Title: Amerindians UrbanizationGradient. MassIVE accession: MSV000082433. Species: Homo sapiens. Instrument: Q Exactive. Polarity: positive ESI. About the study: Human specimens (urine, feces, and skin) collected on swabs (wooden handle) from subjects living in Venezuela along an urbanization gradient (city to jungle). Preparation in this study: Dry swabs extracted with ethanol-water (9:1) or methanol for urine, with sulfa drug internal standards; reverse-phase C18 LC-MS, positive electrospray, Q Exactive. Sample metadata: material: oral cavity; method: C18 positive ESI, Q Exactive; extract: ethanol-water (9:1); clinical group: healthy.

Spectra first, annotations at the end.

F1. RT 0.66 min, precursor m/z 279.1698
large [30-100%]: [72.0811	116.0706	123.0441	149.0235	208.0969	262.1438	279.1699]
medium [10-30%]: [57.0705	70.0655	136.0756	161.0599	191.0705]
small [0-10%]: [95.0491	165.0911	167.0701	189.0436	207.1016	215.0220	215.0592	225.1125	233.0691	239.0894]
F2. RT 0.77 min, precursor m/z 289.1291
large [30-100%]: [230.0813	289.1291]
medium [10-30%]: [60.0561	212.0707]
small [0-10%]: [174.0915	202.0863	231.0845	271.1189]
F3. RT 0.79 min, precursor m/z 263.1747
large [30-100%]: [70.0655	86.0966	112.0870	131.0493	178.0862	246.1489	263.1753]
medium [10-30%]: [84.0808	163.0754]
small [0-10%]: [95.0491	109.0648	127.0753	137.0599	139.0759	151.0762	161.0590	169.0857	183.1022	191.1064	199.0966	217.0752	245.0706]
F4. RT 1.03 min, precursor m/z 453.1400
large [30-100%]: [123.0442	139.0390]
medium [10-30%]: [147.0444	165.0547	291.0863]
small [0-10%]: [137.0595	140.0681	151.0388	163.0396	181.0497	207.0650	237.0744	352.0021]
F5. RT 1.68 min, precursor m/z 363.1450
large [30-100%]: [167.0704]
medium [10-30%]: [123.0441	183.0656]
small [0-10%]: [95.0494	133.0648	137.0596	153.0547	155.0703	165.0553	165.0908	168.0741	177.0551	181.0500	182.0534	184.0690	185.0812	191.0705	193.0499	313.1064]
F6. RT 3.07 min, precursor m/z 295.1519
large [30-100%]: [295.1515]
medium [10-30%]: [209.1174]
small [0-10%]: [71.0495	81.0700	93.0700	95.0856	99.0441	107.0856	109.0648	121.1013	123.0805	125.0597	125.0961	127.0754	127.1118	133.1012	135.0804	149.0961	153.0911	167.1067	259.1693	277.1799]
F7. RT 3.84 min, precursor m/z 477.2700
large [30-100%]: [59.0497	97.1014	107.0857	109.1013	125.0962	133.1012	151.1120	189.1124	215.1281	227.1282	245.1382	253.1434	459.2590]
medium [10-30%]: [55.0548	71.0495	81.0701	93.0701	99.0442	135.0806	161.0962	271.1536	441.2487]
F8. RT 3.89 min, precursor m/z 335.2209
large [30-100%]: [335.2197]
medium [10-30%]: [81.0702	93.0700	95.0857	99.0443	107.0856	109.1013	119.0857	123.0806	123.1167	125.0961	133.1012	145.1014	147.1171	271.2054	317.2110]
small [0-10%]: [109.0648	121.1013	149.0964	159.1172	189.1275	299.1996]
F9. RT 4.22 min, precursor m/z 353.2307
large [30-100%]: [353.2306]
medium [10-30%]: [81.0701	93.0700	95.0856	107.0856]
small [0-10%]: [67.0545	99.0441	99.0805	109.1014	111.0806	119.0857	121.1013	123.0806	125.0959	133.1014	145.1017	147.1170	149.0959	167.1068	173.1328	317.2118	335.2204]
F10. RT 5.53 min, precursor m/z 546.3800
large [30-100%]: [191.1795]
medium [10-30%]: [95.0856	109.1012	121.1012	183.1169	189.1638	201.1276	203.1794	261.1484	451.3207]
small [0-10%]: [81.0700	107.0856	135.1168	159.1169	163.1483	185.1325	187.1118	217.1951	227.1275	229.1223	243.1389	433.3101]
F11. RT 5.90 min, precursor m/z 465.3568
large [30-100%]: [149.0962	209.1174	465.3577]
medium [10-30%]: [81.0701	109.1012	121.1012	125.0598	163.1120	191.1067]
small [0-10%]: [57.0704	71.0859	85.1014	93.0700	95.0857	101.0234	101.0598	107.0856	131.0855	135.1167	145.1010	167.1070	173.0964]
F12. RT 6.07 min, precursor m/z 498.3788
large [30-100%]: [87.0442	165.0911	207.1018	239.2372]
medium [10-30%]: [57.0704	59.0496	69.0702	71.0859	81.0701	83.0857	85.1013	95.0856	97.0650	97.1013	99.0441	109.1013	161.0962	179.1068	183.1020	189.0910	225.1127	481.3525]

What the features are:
F1 (279.1698): Best ion formula, uncertain: C15H23N2O3+.
Peak formulas, by exact mass: 57.0705: C4H9+; 70.0655: C4H8N+; 72.0811: C4H10N+; 95.0491: C6H7O+ (C9H16N2O2 lost); 116.0706: C5H10NO2+ (C10H13NO lost); 123.0441: C7H7O2+ (C8H16N2O lost); 136.0756: C8H10NO+ (C7H13NO2 lost); 149.0235: C8H5O3+ (C7H18N2 lost); 161.0599: C10H9O2+ (C5H14N2O lost); 165.0911: C10H13O2+ (C5H10N2O lost); 167.0701: C9H11O3+ (C6H12N2 lost); 191.0705: C11H11O3+ (C4H12N2 lost); 207.1016: C12H15O3+ (C3H8N2 lost); 208.0969: C11H14NO3+ (C4H9N lost); 262.1438: C15H20NO3+ (NH3 lost); 279.1699: C15H23N2O3+ (precursor)
F2 (289.1291): Best ion formula, uncertain: C14H17N4O3+.
Peak formulas, by exact mass: 212.0707: C13H10NO2+ (CH7N3O lost); 230.0813: C13H12NO3+ (CH5N3 lost); 271.1189: C14H15N4O2+ (H2O lost); 289.1291: C14H17N4O3+ (precursor)
F3 (263.1747): Composition C15H23N2O2+; not identified further.
Peak formulas, by exact mass: 70.0655: C4H8N+ (C11H15NO2 lost); 84.0808: C5H10N+ (C10H13NO2 lost); 86.0966: C5H12N+ (C10H11NO2 lost); 95.0491: C6H7O+ (C9H16N2O lost); 109.0648: C7H9O+ (C8H14N2O lost); 127.0753: C7H11O2+ (C8H12N2 lost); 131.0493: C9H7O+ (C6H16N2O lost); 137.0599: C8H9O2+ (C7H14N2 lost); 151.0762: C9H11O2+ (C6H12N2 lost); 161.0590: C10H9O2+ (C5H14N2 lost); 163.0754: C10H11O2+ (C5H12N2 lost); 178.0862: C10H12NO2+ (C5H11N lost); 191.1064: C12H15O2+ (C3H8N2 lost); 246.1489: C15H20NO2+ (NH3 lost); 263.1753: C15H23N2O2+ (precursor)
F4 (453.1400): Likely formula C21H24O11 ([M+H]+, ion C21H25O11+). Class: Flavonoids.
Peak formulas, by exact mass: 123.0442: C7H7O2+; 139.0390: C7H7O3+; 147.0444: C9H7O2+; 165.0547: C9H9O3+; 207.0650: C11H11O4+; 291.0863: C15H15O6+ (C6H10O5 lost)
Ranked candidates for C21H24O11 [M+H]+: Catechin 7-O-glucopyranoside, OCC1OC(Oc2cc(O)c3c(c2)OC(c2ccc(O)c(O)c2)C(O)C3)C(O)C(O)C1O: 50%; Catechin-5-O-glucoside, OCC1OC(Oc2cc(O)cc3c2CC(O)C(c2ccc(O)c(O)c2)O3)C(O)C(O)C1O: 17%; Catechin 4'-O-glucopyranoside, OCC1OC(Oc2ccc(C3Oc4cc(O)cc(O)c4CC3O)cc2O)C(O)C(O)C1O: 7%; Catechin 3'-glucoside, OCC1OC(Oc2cc(C3Oc4cc(O)cc(O)c4CC3O)ccc2O)C(O)C(O)C1O: 5%; something else: 21%
F5 (363.1450): Likely formula C19H22O7 ([M+H]+, ion C19H23O7+).
Peak formulas, by exact mass: 123.0441: C7H7O2+; 137.0596: C8H9O2+; 153.0547: C8H9O3+; 155.0703: C8H11O3+; 167.0704: C9H11O3+ (C10H12O4 lost); 181.0500: C9H9O4+ (C10H14O3 lost); 183.0656: C9H11O4+ (C10H12O3 lost); 185.0812: C9H13O4+ (C10H10O3 lost); 193.0499: C10H9O4+ (C9H14O3 lost); 313.1064: C18H17O5+ (CH6O2 lost)
F6 (295.1519): Composition C14H24NaO5+; not identified further. Another ion of the same compound would help confirm this.
Peak formulas, by exact mass: 71.0495: C4H7O+; 81.0700: C6H9+; 93.0700: C7H9+; 95.0856: C7H11+; 99.0441: C5H7O2+ (C9H17NaO3 lost); 107.0856: C8H11+ (C6H13NaO5 lost); 109.0648: C7H9O+ (C7H15NaO4 lost); 125.0597: C7H9O2+ (C7H15NaO3 lost); 127.0754: C7H11O2+ (C7H13NaO3 lost); 127.1118: C8H15O+ (C6H9NaO4 lost); 149.0961: C10H13O+ (C4H11NaO4 lost); 153.0911: C9H13O2+ (C5H11NaO3 lost); 167.1067: C10H15O2+ (C4H9NaO3 lost); 209.1174: C12H17O3+ (C2H7NaO2 lost); 295.1515: C14H24NaO5+ (precursor)
F7 (477.2700): Best ion formula, uncertain: C23H41O10+. Another ion of the same compound would help confirm this.
Peak formulas, by exact mass: 55.0548: C4H7+; 59.0497: C3H7O+; 71.0495: C4H7O+; 81.0701: C6H9+; 93.0701: C7H9+; 97.1014: C7H13+; 99.0442: C5H7O2+; 107.0857: C8H11+; 109.1013: C8H13+; 151.1120: C10H15O+; 161.0962: C11H13O+; 189.1124: C9H17O4+; 215.1281: C11H19O4+; 227.1282: C12H19O4+; 245.1382: C12H21O5+; 253.1434: C14H21O4+; 271.1536: C14H23O5+; 441.2487: C23H37O8+ (2 H2O lost); 459.2590: C23H39O9+ (H2O lost)
F8 (335.2209): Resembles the [M+H-H2O]+ spectrum of Dihydroartemisinin (CC1CCC2C(C)C(O)OC3OC4(C)CCC1C32OO4, m/z 267.1591); the precursor differs by +C5H8. 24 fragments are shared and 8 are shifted. Ion formula C20H31O4+. The link is tentative.
Peak formulas, by exact mass: 81.0702: C6H9+; 93.0700: C7H9+; 95.0857: C7H11+; 107.0856: C8H11+; 109.0648: C7H9O+; 119.0857: C9H11+; 123.1167: C9H15+; 145.1014: C11H13+ (C9H18O4 lost); 147.1171: C11H15+ (C9H16O4 lost); 149.0964: C10H13O+ (C10H18O3 lost); 159.1172: C12H15+ (C8H16O4 lost); 189.1275: C13H17O+ (C7H14O3 lost); 271.2054: C19H27O+ (CH2O2 + H2O lost); 299.1996: C20H27O2+ (2 H2O lost); 317.2110: C20H29O3+ (H2O lost); 335.2197: C20H31O4+ (precursor)
F9 (353.2307): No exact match. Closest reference: Sterebin A, CC(=O)C=CC1C(C)(O)C(O)C(O)C2C(C)(C)CCCC21C ([M+H]+ 311.2217), shifted by +42.0106 (+C2H2O). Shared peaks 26, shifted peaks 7. Ion C20H33O5+, neutral C20H32O5. The link is tentative.
Peak formulas, by exact mass: 67.0545: C5H7+; 81.0701: C6H9+; 93.0700: C7H9+; 95.0856: C7H11+; 99.0441: C5H7O2+; 99.0805: C6H11O+; 107.0856: C8H11+; 109.1014: C8H13+; 111.0806: C7H11O+; 119.0857: C9H11+; 145.1017: C11H13+; 147.1170: C11H15+; 149.0959: C10H13O+; 167.1068: C10H15O2+ (C10H18O3 lost); 173.1328: C13H17+ (C7H16O5 lost); 353.2306: C20H33O5+ (precursor)
F10 (546.3800): Likely formula C32H48O6 ([M+NH4]+, ion C32H52NO6+).
Peak formulas, by exact mass: 81.0700: C6H9+; 95.0856: C7H11+; 107.0856: C8H11+; 109.1012: C8H13+; 135.1168: C10H15+; 159.1169: C12H15+; 163.1483: C12H19+; 183.1169: C14H15+; 185.1325: C14H17+; 187.1118: C13H15O+; 189.1638: C14H21+; 191.1795: C14H23+; 201.1276: C14H17O+; 203.1794: C15H23+; 217.1951: C16H25+; 227.1275: C12H19O4+; 229.1223: C15H17O2+; 243.1389: C16H19O2+; 261.1484: C16H21O3+; 433.3101: C30H41O2+ (C2H11NO4 lost); 451.3207: C30H43O3+ (C2H9NO3 lost)
F11 (465.3568): Best ion formula, uncertain: C28H49O5+. May be an in-source fragment.
Peak formulas, by exact mass: 57.0704: C4H9+; 71.0859: C5H11+; 81.0701: C6H9+; 85.1014: C6H13+; 93.0700: C7H9+; 95.0857: C7H11+; 101.0234: C4H5O3+; 101.0598: C5H9O2+; 107.0856: C8H11+; 109.1012: C8H13+; 125.0598: C7H9O2+; 131.0855: C10H11+; 135.1167: C10H15+; 145.1010: C11H13+; 149.0962: C10H13O+; 163.1120: C11H15O+; 167.1070: C10H15O2+; 173.0964: C12H13O+; 191.1067: C12H15O2+; 209.1174: C12H17O3+; 465.3577: C28H49O5+ (precursor)
F12 (498.3788): Best ion formula, uncertain: C28H52NO6+.
Peak formulas, by exact mass: 57.0704: C4H9+; 59.0496: C3H7O+; 69.0702: C5H9+; 71.0859: C5H11+; 81.0701: C6H9+; 83.0857: C6H11+; 85.1013: C6H13+; 87.0442: C4H7O2+; 95.0856: C7H11+; 97.0650: C6H9O+; 97.1013: C7H13+; 99.0441: C5H7O2+; 109.1013: C8H13+; 161.0962: C11H13O+; 165.0911: C10H13O2+; 179.1068: C11H15O2+; 183.1020: C10H15O3+; 189.0910: C12H13O2+; 207.1018: C12H15O3+; 225.1127: C12H17O4+; 239.2372: C16H31O+; 481.3525: C28H49O6+ (NH3 lost)
